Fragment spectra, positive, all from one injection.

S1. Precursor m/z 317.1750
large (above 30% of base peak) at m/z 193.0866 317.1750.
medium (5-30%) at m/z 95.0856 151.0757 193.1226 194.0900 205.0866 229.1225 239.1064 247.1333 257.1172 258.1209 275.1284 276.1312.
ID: Fragments: 275.1284 C16H19O4+, 229.1225 C15H17O2+, 193.0866 C11H13O3+, 151.0757 C9H11O2+. Likely formula C19H24O4 ([M+H]+, ion C19H25O4+). (p = 0.96). Observed at 5.3 min.

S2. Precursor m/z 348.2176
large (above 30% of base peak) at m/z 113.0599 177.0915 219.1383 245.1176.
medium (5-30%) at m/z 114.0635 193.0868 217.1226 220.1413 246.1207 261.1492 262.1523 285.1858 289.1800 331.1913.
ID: Assigned ions: 219.1383 C14H19O2+, 177.0915 C11H13O2+, 113.0599 C6H9O2+. Likely formula C20H26O4 ([M+NH4]+, ion C20H30NO4+). (p = 0.99). Observed at 5.4 min.

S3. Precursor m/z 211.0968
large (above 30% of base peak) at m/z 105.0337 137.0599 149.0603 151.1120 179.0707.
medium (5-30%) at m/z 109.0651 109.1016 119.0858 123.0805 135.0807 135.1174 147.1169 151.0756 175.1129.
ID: Peaks explained: 179.0707 C10H11O3+, 149.0603 C9H9O2+, 105.0337 C7H5O+. Likely formula C11H14O4 ([M+H]+, ion C11H15O4+). (p = 1.00). Observed at 4.5 min.
Chance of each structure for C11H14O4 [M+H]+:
  Dimethyl carbate, COC(=O)C1C2C=CC(C2)C1C(=O)OC: 0.16
  2-(methoxymethoxy)ethyl benzoate, COCOCCOC(=O)c1ccccc1: 0.13
  2-(2-Hydroxyethoxy)ethyl benzoate, O=C(OCCOCCO)c1ccccc1: 0.13
  something else: 0.58

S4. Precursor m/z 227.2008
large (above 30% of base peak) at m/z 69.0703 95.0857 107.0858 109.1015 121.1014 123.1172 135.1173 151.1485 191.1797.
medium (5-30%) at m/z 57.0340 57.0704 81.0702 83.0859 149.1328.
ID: Peaks explained: 151.1485 C11H19+, 123.1172 C9H15+. The ion is C14H27O2+. (p = 1.00). Observed at 5.2 min.

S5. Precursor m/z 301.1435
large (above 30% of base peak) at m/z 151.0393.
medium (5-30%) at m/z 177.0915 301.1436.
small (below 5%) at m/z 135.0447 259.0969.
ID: Fragment formulas: 259.0969 C15H15O4+, 177.0915 C11H13O2+, 151.0393 C8H7O3+. The ion is C18H21O4+. (p = 1.00). Observed at 4.7 min.

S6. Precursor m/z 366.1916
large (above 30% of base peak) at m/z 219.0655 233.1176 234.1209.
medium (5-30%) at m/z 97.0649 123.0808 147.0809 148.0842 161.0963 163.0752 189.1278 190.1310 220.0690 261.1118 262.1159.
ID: Fragments: 233.1176 C14H17O3+, 219.0655 C12H11O4+. Likely formula C19H24O6 ([M+NH4]+, ion C19H28NO6+). (p = 0.95). Observed at 4.6 min.

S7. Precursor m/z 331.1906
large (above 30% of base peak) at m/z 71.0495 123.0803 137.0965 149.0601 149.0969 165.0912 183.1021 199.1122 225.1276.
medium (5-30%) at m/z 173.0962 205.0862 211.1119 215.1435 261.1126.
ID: Peaks explained: 225.1276 C16H17O+, 165.0912 C10H13O2+, 149.0601 C9H9O2+, 137.0965 C9H13O+. The ion is C20H27O4+. (p = 1.00). Observed at 4.5 min.

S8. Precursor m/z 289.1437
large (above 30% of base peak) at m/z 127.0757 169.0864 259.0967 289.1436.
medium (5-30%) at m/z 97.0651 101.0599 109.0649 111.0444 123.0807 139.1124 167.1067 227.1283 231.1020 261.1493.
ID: Peaks explained: 259.0967 C15H15O4+, 169.0864 C9H13O3+, 127.0757 C7H11O2+, 111.0444 C6H7O2+. The ion is C17H21O4+. (p = 0.99). Observed at 5.1 min.

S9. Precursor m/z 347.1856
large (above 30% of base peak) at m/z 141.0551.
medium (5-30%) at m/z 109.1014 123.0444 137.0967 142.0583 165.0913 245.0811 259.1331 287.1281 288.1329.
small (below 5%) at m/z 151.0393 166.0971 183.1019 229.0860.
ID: Fragments: 287.1281 C17H19O4+, 141.0551 C7H9O3+, 137.0967 C9H13O+. The ion is C20H27O5+. (p = 0.98). Observed at 4.6 min.

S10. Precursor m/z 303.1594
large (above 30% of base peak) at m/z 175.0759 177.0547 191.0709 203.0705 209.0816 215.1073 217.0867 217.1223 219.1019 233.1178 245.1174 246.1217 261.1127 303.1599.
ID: Peaks explained: 245.1174 C15H17O3+, 217.1223 C14H17O2+, 217.0867 C13H13O3+. The ion is C18H23O4+. (p = 0.98). Observed at 5.4 min.

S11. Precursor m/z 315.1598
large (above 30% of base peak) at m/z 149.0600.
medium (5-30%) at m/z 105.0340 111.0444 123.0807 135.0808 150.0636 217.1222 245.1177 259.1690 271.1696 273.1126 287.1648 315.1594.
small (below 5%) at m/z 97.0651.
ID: Main product ions: 273.1126 C16H17O4+, 259.1690 C17H23O2+, 245.1177 C15H17O3+, 149.0600 C9H9O2+, 135.0808 C9H11O+, 105.0340 C7H5O+. Ion formula probably C19H23O4+. (p = 0.86). Observed at 4.6 min.

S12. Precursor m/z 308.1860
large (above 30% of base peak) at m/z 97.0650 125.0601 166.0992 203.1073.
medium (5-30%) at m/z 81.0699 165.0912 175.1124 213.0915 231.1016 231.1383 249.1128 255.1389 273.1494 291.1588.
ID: Fragment formulas: 203.1073 C13H15O2+, 125.0601 C7H9O2+, 97.0650 C6H9O+. The ion is C17H26NO4+. (p = 1.00). Observed at 4.8 min.

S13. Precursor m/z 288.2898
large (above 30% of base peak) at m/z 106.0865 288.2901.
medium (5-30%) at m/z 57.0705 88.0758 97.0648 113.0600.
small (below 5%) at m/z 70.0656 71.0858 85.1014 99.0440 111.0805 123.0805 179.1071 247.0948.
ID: Fragment formulas: 111.0805 C7H11O+, 97.0648 C6H9O+, 71.0858 C5H11+, 57.0705 C4H9+. The ion is C17H38NO2+. (p = 1.00). Observed at 4.6 min.

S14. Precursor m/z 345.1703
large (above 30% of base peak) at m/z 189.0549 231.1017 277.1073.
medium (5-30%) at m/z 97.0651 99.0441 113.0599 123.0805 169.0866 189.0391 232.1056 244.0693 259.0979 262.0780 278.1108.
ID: Main product ions: 277.1073 C15H17O5+, 231.1017 C14H15O3+, 189.0549 C11H9O3+. Likely formula C20H24O5 ([M+H]+, ion C20H25O5+). Likely class: Coumarins and derivatives. (p = 0.96). Observed at 4.9 min.

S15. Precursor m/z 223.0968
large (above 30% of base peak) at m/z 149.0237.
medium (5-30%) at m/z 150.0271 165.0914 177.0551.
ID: Best structure, with high confidence: Diethyl phthalate, CCOC(=O)c1ccccc1C(=O)OCC (C12H14O4, [M+H]+). (p = 0.91). Observed at 4.6 min.
Chance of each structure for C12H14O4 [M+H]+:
  Diethyl phthalate, CCOC(=O)c1ccccc1C(=O)OCC: 0.91
  something else: 0.09

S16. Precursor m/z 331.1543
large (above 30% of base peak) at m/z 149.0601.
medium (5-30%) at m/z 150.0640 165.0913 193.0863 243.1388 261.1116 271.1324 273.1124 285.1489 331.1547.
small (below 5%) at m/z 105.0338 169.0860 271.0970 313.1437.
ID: Fragment formulas: 285.1489 C18H21O3+, 243.1388 C16H19O2+, 165.0913 C10H13O2+, 149.0601 C9H9O2+. The ion is C19H23O5+. (p = 0.99). Observed at 5.2 min.

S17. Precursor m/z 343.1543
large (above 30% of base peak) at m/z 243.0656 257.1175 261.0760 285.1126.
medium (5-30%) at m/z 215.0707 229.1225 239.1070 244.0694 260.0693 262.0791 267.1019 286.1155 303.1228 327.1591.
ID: Peaks explained: 257.1175 C16H17O3+, 243.0656 C14H11O4+. Ion formula probably C20H23O5+. (p = 0.65). Observed at 5.0 min.

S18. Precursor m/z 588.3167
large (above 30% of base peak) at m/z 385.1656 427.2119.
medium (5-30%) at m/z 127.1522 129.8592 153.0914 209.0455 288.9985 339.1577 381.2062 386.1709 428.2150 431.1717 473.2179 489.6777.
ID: Unassigned. Observed at 4.6 min.

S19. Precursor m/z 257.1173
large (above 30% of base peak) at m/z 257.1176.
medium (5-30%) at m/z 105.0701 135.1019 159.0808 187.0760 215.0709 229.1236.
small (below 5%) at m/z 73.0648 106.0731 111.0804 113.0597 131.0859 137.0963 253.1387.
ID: Main product ions: 229.1236 C15H17O2+, 187.0760 C12H11O2+, 159.0808 C11H11O+, 105.0701 C8H9+. The ion is C16H17O3+. (p = 0.99). Observed at 4.7 min.

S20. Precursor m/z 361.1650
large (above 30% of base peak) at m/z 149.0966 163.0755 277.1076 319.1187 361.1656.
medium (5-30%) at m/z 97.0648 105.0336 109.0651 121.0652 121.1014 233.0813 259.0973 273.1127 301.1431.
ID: Fragments: 319.1187 C17H19O6+, 277.1076 C15H17O5+. The ion is C20H25O6+. (p = 1.00). Observed at 4.9 min.

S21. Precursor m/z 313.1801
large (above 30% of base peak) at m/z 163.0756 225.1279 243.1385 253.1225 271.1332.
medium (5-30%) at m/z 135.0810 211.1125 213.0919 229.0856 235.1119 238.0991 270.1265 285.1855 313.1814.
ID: Peaks explained: 271.1332 C17H19O3+, 253.1225 C17H17O2+. The ion is C20H25O3+. Likely class: Prenol lipids. (p = 1.00). Observed at 5.3 min.

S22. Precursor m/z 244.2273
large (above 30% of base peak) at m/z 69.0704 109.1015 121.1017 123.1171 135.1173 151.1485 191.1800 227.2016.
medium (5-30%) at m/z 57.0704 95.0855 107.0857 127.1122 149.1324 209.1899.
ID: Fragments: 191.1800 C14H23+, 151.1485 C11H19+, 123.1171 C9H15+. The ion is C14H30NO2+. (p = 1.00). Observed at 5.2 min.

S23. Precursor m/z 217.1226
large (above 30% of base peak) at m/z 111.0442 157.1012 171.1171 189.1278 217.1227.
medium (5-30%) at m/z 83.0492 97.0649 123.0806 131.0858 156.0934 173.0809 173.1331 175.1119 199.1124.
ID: Fragments: 189.1278 C13H17O+, 171.1171 C13H15+, 157.1012 C12H13+, 111.0442 C6H7O2+. The ion is C14H17O2+. (p = 1.00). Observed at 4.6 min.

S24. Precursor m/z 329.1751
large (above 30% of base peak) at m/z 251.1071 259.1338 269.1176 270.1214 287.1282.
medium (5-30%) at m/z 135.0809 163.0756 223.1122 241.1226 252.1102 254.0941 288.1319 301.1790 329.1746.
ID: Fragments: 287.1282 C17H19O4+, 269.1176 C17H17O3+. Likely formula C20H24O4 ([M+H]+, ion C20H25O4+). (p = 0.96). Observed at 5.0 min.

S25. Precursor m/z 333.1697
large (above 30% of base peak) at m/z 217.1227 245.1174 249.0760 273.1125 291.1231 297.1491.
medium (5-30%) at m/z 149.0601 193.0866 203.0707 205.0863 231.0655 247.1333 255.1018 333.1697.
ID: Main product ions: 273.1125 C16H17O4+, 217.1227 C14H17O2+. The ion is C19H25O5+. (p = 1.00). Observed at 4.7 min.

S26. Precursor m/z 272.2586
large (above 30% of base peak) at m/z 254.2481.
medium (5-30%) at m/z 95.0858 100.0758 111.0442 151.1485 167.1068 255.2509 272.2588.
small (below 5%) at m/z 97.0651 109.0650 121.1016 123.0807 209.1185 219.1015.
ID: Peaks explained: 254.2481 C16H32NO+, 121.1016 C9H13+, 100.0758 C5H10NO+, 97.0651 C6H9O+, 95.0858 C7H11+. Likely formula C16H33NO2 ([M+H]+, ion C16H34NO2+). (p = 0.89). Observed at 4.6 min.

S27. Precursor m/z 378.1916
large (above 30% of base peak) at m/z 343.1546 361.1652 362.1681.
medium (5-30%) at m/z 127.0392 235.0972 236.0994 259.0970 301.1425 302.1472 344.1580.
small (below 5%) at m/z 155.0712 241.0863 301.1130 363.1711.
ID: Main product ions: 361.1652 C20H25O6+, 343.1546 C20H23O5+. Likely formula C20H24O6 ([M+NH4]+, ion C20H28NO6+). (p = 0.95). Observed at 5.0 min.

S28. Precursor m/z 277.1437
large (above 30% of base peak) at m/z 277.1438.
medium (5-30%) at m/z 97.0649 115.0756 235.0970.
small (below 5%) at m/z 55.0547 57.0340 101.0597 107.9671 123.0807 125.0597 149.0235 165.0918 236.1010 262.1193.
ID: Main product ions: 235.0970 C13H15O4+, 115.0756 C6H11O2+, 97.0649 C6H9O+. The ion is C16H21O4+. (p = 0.95). Observed at 4.8 min.

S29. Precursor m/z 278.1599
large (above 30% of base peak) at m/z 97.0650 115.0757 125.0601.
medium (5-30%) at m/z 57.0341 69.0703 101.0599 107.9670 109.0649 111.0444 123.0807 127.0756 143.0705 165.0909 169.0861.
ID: Fragments: 125.0601 C7H9O2+, 115.0757 C6H11O2+, 101.0599 C5H9O2+, 97.0650 C6H9O+, 69.0703 C5H9+, 57.0341 C3H5O+. Likely formula C12H20O6 ([M+NH4]+, ion C12H24NO6+). (p = 0.91). Observed at 4.5 min.

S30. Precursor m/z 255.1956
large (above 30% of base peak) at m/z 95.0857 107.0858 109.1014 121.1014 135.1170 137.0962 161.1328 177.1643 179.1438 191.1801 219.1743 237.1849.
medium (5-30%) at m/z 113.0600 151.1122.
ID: Fragments: 237.1849 C15H25O2+, 191.1801 C14H23+, 109.1014 C8H13+. The ion is C15H27O3+. (p = 1.00). Observed at 4.7 min.

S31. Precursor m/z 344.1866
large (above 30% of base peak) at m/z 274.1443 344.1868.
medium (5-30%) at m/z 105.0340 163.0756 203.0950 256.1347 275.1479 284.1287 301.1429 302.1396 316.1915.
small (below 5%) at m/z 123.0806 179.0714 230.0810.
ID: The ion is C20H26NO4+. (p = 1.00). Observed at 4.6 min.

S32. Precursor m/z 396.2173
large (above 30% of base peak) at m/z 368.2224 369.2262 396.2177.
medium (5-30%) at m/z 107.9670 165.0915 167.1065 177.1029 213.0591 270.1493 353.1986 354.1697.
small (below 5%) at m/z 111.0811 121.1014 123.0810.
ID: Fragment formulas: 368.2224 C23H30NO3+, 165.0915 C10H13O2+. The ion is C24H30NO4+. (p = 0.99). Observed at 4.8 min.

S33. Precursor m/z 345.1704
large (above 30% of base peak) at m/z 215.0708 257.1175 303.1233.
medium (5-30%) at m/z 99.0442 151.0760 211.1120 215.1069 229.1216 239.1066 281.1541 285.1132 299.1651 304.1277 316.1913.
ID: Fragment formulas: 303.1233 C17H19O5+, 299.1651 C19H23O3+, 257.1175 C16H17O3+, 215.0708 C13H11O3+. The ion is C20H25O5+. (p = 1.00). Observed at 5.3 min.

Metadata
Species: Homo sapiens
Acquired on: Q Exactive
Study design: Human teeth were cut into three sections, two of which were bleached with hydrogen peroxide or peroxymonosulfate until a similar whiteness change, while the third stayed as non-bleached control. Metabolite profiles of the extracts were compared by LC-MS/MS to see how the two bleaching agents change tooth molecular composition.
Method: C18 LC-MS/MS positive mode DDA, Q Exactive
Material: tooth crown (enamel and dentin)
Treatment: peroxymonosulfate bleaching
Data set: phase 3 300 human teeth samples
Keywords: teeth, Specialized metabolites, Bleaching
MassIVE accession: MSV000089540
